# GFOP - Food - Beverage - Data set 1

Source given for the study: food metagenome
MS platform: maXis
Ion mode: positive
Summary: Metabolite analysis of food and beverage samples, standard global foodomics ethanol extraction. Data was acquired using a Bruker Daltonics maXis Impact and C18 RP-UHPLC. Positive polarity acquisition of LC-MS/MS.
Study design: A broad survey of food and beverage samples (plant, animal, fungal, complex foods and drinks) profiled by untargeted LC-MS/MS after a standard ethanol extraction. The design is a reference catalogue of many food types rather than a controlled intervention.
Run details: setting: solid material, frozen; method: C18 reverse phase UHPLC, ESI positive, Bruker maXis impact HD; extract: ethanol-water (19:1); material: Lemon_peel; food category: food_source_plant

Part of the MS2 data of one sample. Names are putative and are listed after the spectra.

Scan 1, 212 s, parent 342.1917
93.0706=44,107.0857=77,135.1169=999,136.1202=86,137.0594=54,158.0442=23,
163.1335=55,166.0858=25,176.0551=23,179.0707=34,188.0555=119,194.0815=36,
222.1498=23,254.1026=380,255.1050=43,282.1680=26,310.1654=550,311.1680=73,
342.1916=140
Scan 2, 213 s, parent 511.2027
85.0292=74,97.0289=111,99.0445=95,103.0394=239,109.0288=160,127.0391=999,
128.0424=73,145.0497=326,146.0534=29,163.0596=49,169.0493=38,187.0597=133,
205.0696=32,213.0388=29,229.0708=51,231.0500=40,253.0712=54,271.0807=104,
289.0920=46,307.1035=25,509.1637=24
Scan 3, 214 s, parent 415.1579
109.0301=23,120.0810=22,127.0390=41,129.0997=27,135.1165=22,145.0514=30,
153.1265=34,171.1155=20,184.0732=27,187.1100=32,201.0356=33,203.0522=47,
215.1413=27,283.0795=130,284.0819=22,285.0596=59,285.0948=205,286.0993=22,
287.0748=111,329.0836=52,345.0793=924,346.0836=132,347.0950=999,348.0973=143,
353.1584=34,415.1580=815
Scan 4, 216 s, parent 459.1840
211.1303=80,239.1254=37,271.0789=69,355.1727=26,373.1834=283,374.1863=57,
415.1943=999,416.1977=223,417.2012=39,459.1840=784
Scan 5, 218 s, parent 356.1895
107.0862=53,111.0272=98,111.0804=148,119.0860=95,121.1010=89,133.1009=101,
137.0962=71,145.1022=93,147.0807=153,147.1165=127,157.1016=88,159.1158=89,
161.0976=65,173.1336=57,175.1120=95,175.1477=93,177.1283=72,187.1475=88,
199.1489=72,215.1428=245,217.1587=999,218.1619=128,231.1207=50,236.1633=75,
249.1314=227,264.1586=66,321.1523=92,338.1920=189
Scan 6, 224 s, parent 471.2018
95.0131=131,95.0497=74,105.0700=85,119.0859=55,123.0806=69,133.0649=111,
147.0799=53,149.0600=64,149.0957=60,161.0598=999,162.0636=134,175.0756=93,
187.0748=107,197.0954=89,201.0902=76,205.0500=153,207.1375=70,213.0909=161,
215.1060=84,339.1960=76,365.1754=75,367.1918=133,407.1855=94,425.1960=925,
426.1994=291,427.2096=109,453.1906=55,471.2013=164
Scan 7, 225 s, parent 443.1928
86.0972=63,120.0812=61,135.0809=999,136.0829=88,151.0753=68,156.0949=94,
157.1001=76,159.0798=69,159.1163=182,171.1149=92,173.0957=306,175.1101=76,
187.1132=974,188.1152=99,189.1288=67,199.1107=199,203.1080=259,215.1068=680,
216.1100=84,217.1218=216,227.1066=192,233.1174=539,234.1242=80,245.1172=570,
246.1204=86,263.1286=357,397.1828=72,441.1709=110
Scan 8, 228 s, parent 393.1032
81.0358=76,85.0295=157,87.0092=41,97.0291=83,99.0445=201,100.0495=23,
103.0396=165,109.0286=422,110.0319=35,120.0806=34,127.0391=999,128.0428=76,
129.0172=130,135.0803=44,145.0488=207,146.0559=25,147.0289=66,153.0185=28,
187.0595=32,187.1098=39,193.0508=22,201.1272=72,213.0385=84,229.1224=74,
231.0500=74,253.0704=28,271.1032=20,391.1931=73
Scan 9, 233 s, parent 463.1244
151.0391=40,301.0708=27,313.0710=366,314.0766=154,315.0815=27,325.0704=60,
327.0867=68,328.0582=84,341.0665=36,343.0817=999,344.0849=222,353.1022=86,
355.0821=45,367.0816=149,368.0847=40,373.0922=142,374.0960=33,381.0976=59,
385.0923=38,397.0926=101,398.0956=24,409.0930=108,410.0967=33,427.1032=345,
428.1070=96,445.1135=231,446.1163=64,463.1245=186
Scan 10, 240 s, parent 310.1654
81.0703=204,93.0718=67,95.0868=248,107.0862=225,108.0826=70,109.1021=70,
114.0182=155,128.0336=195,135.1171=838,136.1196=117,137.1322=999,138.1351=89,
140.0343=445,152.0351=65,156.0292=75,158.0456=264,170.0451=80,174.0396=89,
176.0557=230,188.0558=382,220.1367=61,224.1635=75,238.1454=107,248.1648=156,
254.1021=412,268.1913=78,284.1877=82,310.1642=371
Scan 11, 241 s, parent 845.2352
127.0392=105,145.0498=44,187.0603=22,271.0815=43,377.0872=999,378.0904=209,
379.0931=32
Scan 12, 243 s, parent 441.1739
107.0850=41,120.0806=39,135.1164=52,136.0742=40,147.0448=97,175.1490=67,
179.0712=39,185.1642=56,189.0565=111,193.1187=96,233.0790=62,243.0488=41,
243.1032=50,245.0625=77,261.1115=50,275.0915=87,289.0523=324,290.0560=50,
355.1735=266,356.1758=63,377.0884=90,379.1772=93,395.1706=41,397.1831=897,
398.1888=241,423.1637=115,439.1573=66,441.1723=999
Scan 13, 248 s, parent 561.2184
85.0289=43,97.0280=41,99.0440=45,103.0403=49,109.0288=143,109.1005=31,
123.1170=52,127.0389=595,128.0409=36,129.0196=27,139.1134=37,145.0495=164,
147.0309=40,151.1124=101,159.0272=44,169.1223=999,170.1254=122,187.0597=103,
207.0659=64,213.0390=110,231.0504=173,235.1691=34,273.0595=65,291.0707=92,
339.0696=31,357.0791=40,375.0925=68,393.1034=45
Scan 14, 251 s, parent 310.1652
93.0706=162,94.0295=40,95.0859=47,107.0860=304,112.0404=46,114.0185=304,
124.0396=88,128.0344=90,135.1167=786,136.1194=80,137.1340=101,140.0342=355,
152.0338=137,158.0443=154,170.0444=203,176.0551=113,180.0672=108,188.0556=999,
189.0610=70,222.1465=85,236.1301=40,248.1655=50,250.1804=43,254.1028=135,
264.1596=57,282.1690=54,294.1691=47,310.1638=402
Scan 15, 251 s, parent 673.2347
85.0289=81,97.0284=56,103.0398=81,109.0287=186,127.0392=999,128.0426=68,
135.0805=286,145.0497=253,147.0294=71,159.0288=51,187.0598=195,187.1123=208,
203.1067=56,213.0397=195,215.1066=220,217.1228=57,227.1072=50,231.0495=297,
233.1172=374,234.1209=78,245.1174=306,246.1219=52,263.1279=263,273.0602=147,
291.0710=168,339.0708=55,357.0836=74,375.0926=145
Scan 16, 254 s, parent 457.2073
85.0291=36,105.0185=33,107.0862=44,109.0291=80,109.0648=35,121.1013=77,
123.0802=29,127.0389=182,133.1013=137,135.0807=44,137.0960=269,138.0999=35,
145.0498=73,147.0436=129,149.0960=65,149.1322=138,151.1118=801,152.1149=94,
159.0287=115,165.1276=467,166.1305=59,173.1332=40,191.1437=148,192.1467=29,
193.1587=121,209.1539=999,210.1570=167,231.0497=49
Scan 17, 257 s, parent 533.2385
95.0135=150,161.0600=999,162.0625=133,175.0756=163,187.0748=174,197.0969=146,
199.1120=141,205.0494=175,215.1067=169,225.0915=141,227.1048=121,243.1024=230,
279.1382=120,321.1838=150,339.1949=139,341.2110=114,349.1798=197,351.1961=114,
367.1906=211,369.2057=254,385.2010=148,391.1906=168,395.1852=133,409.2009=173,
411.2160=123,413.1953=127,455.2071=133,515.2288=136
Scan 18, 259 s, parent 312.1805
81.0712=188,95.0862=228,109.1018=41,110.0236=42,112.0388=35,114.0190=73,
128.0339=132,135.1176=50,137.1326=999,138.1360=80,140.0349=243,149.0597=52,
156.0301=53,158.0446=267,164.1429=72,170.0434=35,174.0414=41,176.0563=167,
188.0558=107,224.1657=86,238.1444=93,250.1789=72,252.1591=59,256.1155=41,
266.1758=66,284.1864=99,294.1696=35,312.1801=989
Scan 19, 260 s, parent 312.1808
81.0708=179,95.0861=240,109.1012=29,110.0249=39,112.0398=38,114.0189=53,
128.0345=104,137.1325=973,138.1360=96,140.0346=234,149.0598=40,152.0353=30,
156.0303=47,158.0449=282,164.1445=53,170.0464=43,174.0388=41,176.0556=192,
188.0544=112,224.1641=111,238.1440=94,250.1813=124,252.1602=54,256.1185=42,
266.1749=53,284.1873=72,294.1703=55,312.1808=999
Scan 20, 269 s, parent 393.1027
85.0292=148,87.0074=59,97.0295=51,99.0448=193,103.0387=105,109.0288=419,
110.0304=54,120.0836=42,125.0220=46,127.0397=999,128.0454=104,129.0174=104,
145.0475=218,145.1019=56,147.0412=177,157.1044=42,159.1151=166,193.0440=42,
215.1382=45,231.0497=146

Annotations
1 (342.1917): Best ion formula, uncertain: C17H28NO6+.
Assigned peaks: 93.0706 = C7H9+; 107.0857 = C8H11+; 135.1169 = C10H15+; 137.0594 = C8H9O2+; 163.1335 = C8H19O3+; 188.0555 = C7H10NO5+; 254.1026 = C12H16NO5+; 310.1654 = C16H24NO5+; 342.1916 = C17H28NO6+ (precursor)
2 (511.2027): The ion is C21H35O14+. Class: Saccharolipids. (p = 0.97).
Assigned peaks: 85.0292 = C4H5O2+; 97.0289 = C5H5O2+; 99.0445 = C5H7O2+; 103.0394 = C4H7O3+; 109.0288 = C6H5O2+; 127.0391 = C6H7O3+; 145.0497 = C6H9O4+; 163.0596 = C6H11O5+; 187.0597 = C8H11O5+; 229.0708 = C10H13O6+; 231.0500 = C9H11O7+; 253.0712 = C12H13O6+; 271.0807 = C12H15O7+; 289.0920 = C12H17O8+
3 (415.1579): Likely formula C17H28O10 ([M+Na]+, ion C17H28NaO10+).
Chance of each structure for C17H28O10 [M+Na]+: C=CC(C)(C)OC1OC(COC(=O)CC(C)(O)CC(=O)O)C(O)C(O)C1O (in silico) (0.14); CC(C)=CCOC1OC(COC(=O)CC(C)(O)CC(=O)O)C(O)C(O)C1O (in silico) (0.04); something else (0.82)
Assigned peaks: 127.0390 = C6H7O3+; 203.0522 = C6H12NaO6+; 283.0795 = C11H16NaO7+; 285.0948 = C11H18NaO7+; 287.0748 = C10H16NaO8+; 329.0836 = C12H18NaO9+; 345.0793 = C12H18NaO10+; 347.0950 = C12H20NaO10+; 415.1580 = C17H28NaO10+ (precursor)
4 (459.1840): Likely formula C19H32O11 ([M+Na]+, ion C19H32NaO11+). (p = 0.92).
Assigned peaks: 211.1303 = C10H20NaO3+; 271.0789 = C10H16NaO7+; 373.1834 = C16H30NaO8+; 415.1943 = C18H32NaO9+; 459.1840 = C19H32NaO11+ (precursor)
5 (356.1895): The ion is C18H30NO4S+. (p = 0.93).
Assigned peaks: 107.0862 = C8H11+; 111.0272 = C6H7S+; 111.0804 = C7H11O+; 119.0860 = C9H11+; 121.1010 = C9H13+; 133.1009 = C10H13+; 137.0962 = C9H13O+; 145.1022 = C11H13+; 147.0807 = C10H11O+; 147.1165 = C11H15+; 157.1016 = C12H13+; 173.1336 = C13H17+; 175.1120 = C12H15O+; 175.1477 = C13H19+; 177.1283 = C12H17O+; 187.1475 = C14H19+; 199.1489 = C15H19+; 215.1428 = C15H19O+; 217.1587 = C15H21O+; 231.1207 = C15H19S+; 249.1314 = C15H21OS+; 264.1586 = C15H22NO3+; 321.1523 = C18H25O3S+
6 (471.2018): [M+H]+ of C26H30O8. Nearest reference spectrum Limonin, CC1(C)OC2CC(=O)OCC23C1CC(=O)C1(C)C3CCC2(C)C(c3ccoc3)OC(=O)C3OC321; the fit is partial, so an isomer is as likely. Compound class: Lipids and lipid-like molecules / Prenol lipids.
Assigned peaks: 95.0131 = C5H3O2+; 95.0497 = C6H7O+; 105.0700 = C8H9+; 119.0859 = C9H11+; 133.0649 = C9H9O+; 147.0799 = C10H11O+; 149.0600 = C9H9O2+; 161.0598 = C10H9O2+; 175.0756 = C11H11O2+; 187.0748 = C12H11O2+; 197.0954 = C14H13O+; 201.0902 = C13H13O2+; 205.0500 = C11H9O4+; 213.0909 = C14H13O2+; 215.1060 = C14H15O2+; 339.1960 = C22H27O3+; 365.1754 = C23H25O4+; 367.1918 = C23H27O4+; 407.1855 = C25H27O5+; 425.1960 = C25H29O6+; 453.1906 = C26H29O7+; 471.2013 = C26H31O8+ (precursor)
7 (443.1928): Likely formula C21H30O10 ([M+H]+, ion C21H31O10+).
Chance of each structure for C21H30O10 [M+H]+: CC(C=CC1(O)C(C)=CC(=O)CC1(C)COC1OC(CO)C(O)C(O)C1O)=CC(=O)O (0.08); CC(C=CC1(O)C(COC2OC(CO)C(O)C(O)C2O)=CC(=O)CC1(C)C)=CC(=O)O (0.05); something else (0.87)
Assigned peaks: 135.0809 = C9H11O+; 151.0753 = C9H11O2+; 159.0798 = C11H11O+; 159.1163 = C12H15+; 173.0957 = C12H13O+; 215.1068 = C14H15O2+; 217.1218 = C14H17O2+; 227.1066 = C15H15O2+; 233.1174 = C14H17O3+; 245.1172 = C15H17O3+; 263.1286 = C15H19O4+
8 (393.1032): The ion is C15H21O12+. (p = 0.98).
Assigned peaks: 97.0291 = C5H5O2+; 99.0445 = C5H7O2+; 103.0396 = C4H7O3+; 109.0286 = C6H5O2+; 127.0391 = C6H7O3+; 135.0803 = C9H11O+; 145.0488 = C6H9O4+; 147.0289 = C5H7O5+; 231.0500 = C9H11O7+
9 (463.1244): Formula C22H22O11, ion [M+H]+. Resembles Scoparin (COc1cc(-c2cc(=O)c3c(O)cc(O)c(C4OC(CO)C(O)C(O)C4O)c3o2)ccc1O) but not peak for peak; possibly an isomer. Ambiguous: Isoscoparin (COc1cc(-c2cc(=O)c3c(O)c(C4OC(CO)C(O)C(O)C4O)c(O)cc3o2)ccc1O) fits too. Class: Flavonoids.
Assigned peaks: 313.0710 = C17H13O6+; 325.0704 = C18H13O6+; 343.0817 = C18H15O7+; 353.1022 = C20H17O6+; 355.0821 = C19H15O7+; 367.0816 = C20H15O7+; 373.0922 = C19H17O8+; 381.0976 = C21H17O7+; 385.0923 = C20H17O8+; 397.0926 = C21H17O8+; 409.0930 = C22H17O8+; 427.1032 = C22H19O9+; 445.1135 = C22H21O10+; 463.1245 = C22H23O11+ (precursor)
10 (310.1654): Best ion formula, uncertain: C16H24NO5+. (p = 0.77).
Assigned peaks: 81.0703 = C6H9+; 107.0862 = C8H11+; 109.1021 = C8H13+; 114.0182 = C4H4NO3+; 128.0336 = C5H6NO3+; 135.1171 = C10H15+; 137.1322 = C10H17+; 140.0343 = C6H6NO3+; 152.0351 = C7H6NO3+; 156.0292 = C6H6NO4+; 158.0456 = C6H8NO4+; 170.0451 = C7H8NO4+; 174.0396 = C6H8NO5+; 176.0557 = C6H10NO5+; 188.0558 = C7H10NO5+; 248.1648 = C15H22NO2+; 254.1021 = C12H16NO5+; 310.1642 = C16H24NO5+ (precursor)
11 (845.2352): The ion is C36H45O23+.
Assigned peaks: 127.0392 = C6H7O3+; 145.0498 = C6H9O4+; 271.0815 = C12H15O7+; 377.0872 = C18H17O9+
12 (441.1739): Likely formula C19H30O10 ([M+Na]+, ion C19H30NaO10+).
Assigned peaks: 107.0850 = C8H11+; 135.1164 = C10H15+; 147.0448 = C9H7O2+; 175.1490 = C13H19+; 179.0712 = C10H11O3+; 233.0790 = C11H14NaO4+; 245.0625 = C8H14NaO7+; 289.0523 = C9H14NaO9+; 355.1735 = C16H28NaO7+; 397.1831 = C18H30NaO8+; 423.1637 = C19H28NaO9+; 441.1723 = C19H30NaO10+ (precursor)
13 (561.2184): Likely formula C25H36O14 ([M+H]+, ion C25H37O14+).
Assigned peaks: 85.0289 = C4H5O2+; 97.0280 = C5H5O2+; 99.0440 = C5H7O2+; 109.0288 = C6H5O2+; 123.1170 = C9H15+; 127.0389 = C6H7O3+; 145.0495 = C6H9O4+; 151.1124 = C10H15O+; 169.1223 = C10H17O2+; 187.0597 = C8H11O5+; 207.0659 = C11H11O4+; 213.0390 = C9H9O6+; 231.0504 = C9H11O7+; 291.0707 = C11H15O9+; 375.0925 = C15H19O11+; 393.1034 = C15H21O12+
14 (310.1652): The ion is C16H24NO5+. Class: Carboxylic acids and derivatives. (p = 1.00).
Assigned peaks: 93.0706 = C7H9+; 95.0859 = C7H11+; 107.0860 = C8H11+; 112.0404 = C5H6NO2+; 114.0185 = C4H4NO3+; 124.0396 = C6H6NO2+; 128.0344 = C5H6NO3+; 135.1167 = C10H15+; 140.0342 = C6H6NO3+; 152.0338 = C7H6NO3+; 158.0443 = C6H8NO4+; 170.0444 = C7H8NO4+; 176.0551 = C6H10NO5+; 188.0556 = C7H10NO5+; 248.1655 = C15H22NO2+; 254.1028 = C12H16NO5+; 264.1596 = C15H22NO3+; 310.1638 = C16H24NO5+ (precursor)
15 (673.2347): Likely formula C30H40O17 ([M+H]+, ion C30H41O17+).
Assigned peaks: 85.0289 = C4H5O2+; 97.0284 = C5H5O2+; 103.0398 = C4H7O3+; 109.0287 = C6H5O2+; 127.0392 = C6H7O3+; 135.0805 = C9H11O+; 145.0497 = C6H9O4+; 147.0294 = C5H7O5+; 159.0288 = C6H7O5+; 187.0598 = C8H11O5+; 187.1123 = C13H15O+; 203.1067 = C13H15O2+; 213.0397 = C9H9O6+; 215.1066 = C14H15O2+; 217.1228 = C14H17O2+; 227.1072 = C15H15O2+; 231.0495 = C9H11O7+; 233.1172 = C14H17O3+; 245.1174 = C15H17O3+; 263.1279 = C15H19O4+; 273.0602 = C11H13O8+; 291.0710 = C11H15O9+; 339.0708 = C15H15O9+; 375.0926 = C15H19O11+
16 (457.2073): The ion is C22H33O10+. Class: Fatty Acyls. (p = 0.99).
Assigned peaks: 107.0862 = C8H11+; 109.0291 = C6H5O2+; 121.1013 = C9H13+; 127.0389 = C6H7O3+; 133.1013 = C10H13+; 135.0807 = C9H11O+; 137.0960 = C9H13O+; 145.0498 = C6H9O4+; 147.0436 = C9H7O2+; 149.0960 = C10H13O+; 149.1322 = C11H17+; 151.1118 = C10H15O+; 159.0287 = C6H7O5+; 165.1276 = C11H17O+; 191.1437 = C13H19O+; 193.1587 = C13H21O+; 209.1539 = C13H21O2+; 231.0497 = C9H11O7+
17 (533.2385): The ion is C28H37O10+. (p = 0.99).
Assigned peaks: 95.0135 = C5H3O2+; 161.0600 = C10H9O2+; 175.0756 = C11H11O2+; 187.0748 = C12H11O2+; 197.0969 = C14H13O+; 199.1120 = C14H15O+; 205.0494 = C11H9O4+; 215.1067 = C14H15O2+; 225.0915 = C15H13O2+; 243.1024 = C15H15O3+; 279.1382 = C19H19O2+; 339.1949 = C22H27O3+; 341.2110 = C22H29O3+; 349.1798 = C23H25O3+; 351.1961 = C23H27O3+; 367.1906 = C23H27O4+; 369.2057 = C23H29O4+; 385.2010 = C23H29O5+; 391.1906 = C25H27O4+; 395.1852 = C24H27O5+; 409.2009 = C25H29O5+; 411.2160 = C25H31O5+; 413.1953 = C24H29O6+; 455.2071 = C26H31O7+; 515.2288 = C28H35O9+
18 (312.1805): Likely formula C16H25NO5 ([M+H]+, ion C16H26NO5+).
Assigned peaks: 95.0862 = C7H11+; 109.1018 = C8H13+; 110.0236 = C5H4NO2+; 114.0190 = C4H4NO3+; 128.0339 = C5H6NO3+; 135.1176 = C10H15+; 137.1326 = C10H17+; 140.0349 = C6H6NO3+; 149.0597 = C9H9O2+; 156.0301 = C6H6NO4+; 158.0446 = C6H8NO4+; 164.1429 = C11H18N+; 176.0563 = C6H10NO5+; 188.0558 = C7H10NO5+; 224.1657 = C13H22NO2+; 238.1444 = C13H20NO3+; 252.1591 = C14H22NO3+; 266.1758 = C15H24NO3+; 284.1864 = C15H26NO4+; 312.1801 = C16H26NO5+ (precursor)
19 (312.1808): Likely formula C16H25NO5 ([M+H]+, ion C16H26NO5+). (p = 0.76).
Assigned peaks: 81.0708 = C6H9+; 95.0861 = C7H11+; 114.0189 = C4H4NO3+; 128.0345 = C5H6NO3+; 137.1325 = C10H17+; 140.0346 = C6H6NO3+; 149.0598 = C9H9O2+; 158.0449 = C6H8NO4+; 164.1445 = C11H18N+; 176.0556 = C6H10NO5+; 224.1641 = C13H22NO2+; 238.1440 = C13H20NO3+; 250.1813 = C15H24NO2+; 252.1602 = C14H22NO3+; 256.1185 = C12H18NO5+; 266.1749 = C15H24NO3+; 294.1703 = C16H24NO4+; 312.1808 = C16H26NO5+ (precursor)
20 (393.1027): The ion is C15H21O12+. (p = 0.98).
Assigned peaks: 85.0292 = C4H5O2+; 87.0074 = C3H3O3+; 97.0295 = C5H5O2+; 99.0448 = C5H7O2+; 103.0387 = C4H7O3+; 109.0288 = C6H5O2+; 127.0397 = C6H7O3+; 129.0174 = C5H5O4+; 145.1019 = C11H13+; 231.0497 = C9H11O7+
